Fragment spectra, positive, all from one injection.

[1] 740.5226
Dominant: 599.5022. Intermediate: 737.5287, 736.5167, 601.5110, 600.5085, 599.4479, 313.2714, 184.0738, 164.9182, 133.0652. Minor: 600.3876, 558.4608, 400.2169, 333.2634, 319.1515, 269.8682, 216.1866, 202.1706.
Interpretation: Composition C41H75NO8P+; not identified further. Class: Glycerophospholipids. Retention 529 s.
Peak assignments: 133.0652 = C9H9O+ | 184.0738 = C5H15NO4P+ | 313.2714 = C19H37O3+ | 333.2634 = C18H37O5+ | 558.4608 = C32H65NO4P+ loss of C9H10O4 | 599.5022 = C39H67O4+ loss of C2H8NO4P

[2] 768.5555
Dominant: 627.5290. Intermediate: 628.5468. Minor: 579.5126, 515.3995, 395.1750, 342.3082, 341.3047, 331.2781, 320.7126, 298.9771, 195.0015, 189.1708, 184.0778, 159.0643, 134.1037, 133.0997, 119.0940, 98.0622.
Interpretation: Composition C43H79NO8P+; not identified further. Class: Glycerophospholipids. Retention 745 s.
Peak assignments: 133.0997 = C10H13+ | 159.0643 = C7H11O4+ | 341.3047 = C21H41O3+ | 395.1750 = C24H28O3P+

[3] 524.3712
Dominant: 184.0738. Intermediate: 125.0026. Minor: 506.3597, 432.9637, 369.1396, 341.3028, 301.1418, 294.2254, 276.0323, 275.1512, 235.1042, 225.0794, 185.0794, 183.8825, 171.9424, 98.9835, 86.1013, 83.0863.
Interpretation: Composition C26H55NO7P+; not identified further. Class: Glycerophospholipids. Retention 443 s.
Peak assignments: 83.0863 = C6H11+ | 98.9835 = H4O4P+ | 184.0738 = C5H15NO4P+ | 301.1418 = C11H26O7P+ | 341.3028 = C21H41O3+ loss of C5H14NO4P | 506.3597 = C26H53NO6P+ loss of H2O

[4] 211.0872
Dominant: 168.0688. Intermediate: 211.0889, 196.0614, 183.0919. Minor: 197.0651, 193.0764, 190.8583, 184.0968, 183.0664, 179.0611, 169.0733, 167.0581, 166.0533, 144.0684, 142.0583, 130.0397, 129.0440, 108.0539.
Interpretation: C13H10N2O, [M+H]+: Pyocyanin or an isomer (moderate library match). Cn1c2cccc(=O)c-2nc2ccccc21. (Organoheterocyclic compounds / Diazanaphthalenes). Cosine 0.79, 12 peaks. Retention 185 s.
Peak assignments: 168.0688 = C11H8N2+• | 183.0919 = C12H11N2+ loss of CO | 193.0764 = C13H9N2+ loss of H2O | 196.0614 = C12H8N2O+•

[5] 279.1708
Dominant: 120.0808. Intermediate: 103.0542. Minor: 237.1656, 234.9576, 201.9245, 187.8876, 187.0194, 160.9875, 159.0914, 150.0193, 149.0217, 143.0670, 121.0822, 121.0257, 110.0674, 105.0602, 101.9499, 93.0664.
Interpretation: Ion C15H23N2O3+, likely [M+H]+ of C15H22N2O3; structure open. Class: Carboxylic acids and derivatives. Retention 205 s.
Peak assignments: 93.0664 = C2H9N2O2+ loss of C13H14O | 103.0542 = C8H7+ loss of C7H16N2O3 | 120.0808 = C8H10N+ loss of C7H13NO3 | 150.0193 = C7H4NO3+ loss of C8H19N | 159.0914 = C10H11N2+ loss of C5H12O3

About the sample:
Organism: Pseudomonas aeruginosa
Acquired on: maXis
This injection: strain: PACF08; treatment: bicarbonate
Study: Bicarbonate and Pseudomonas 3D
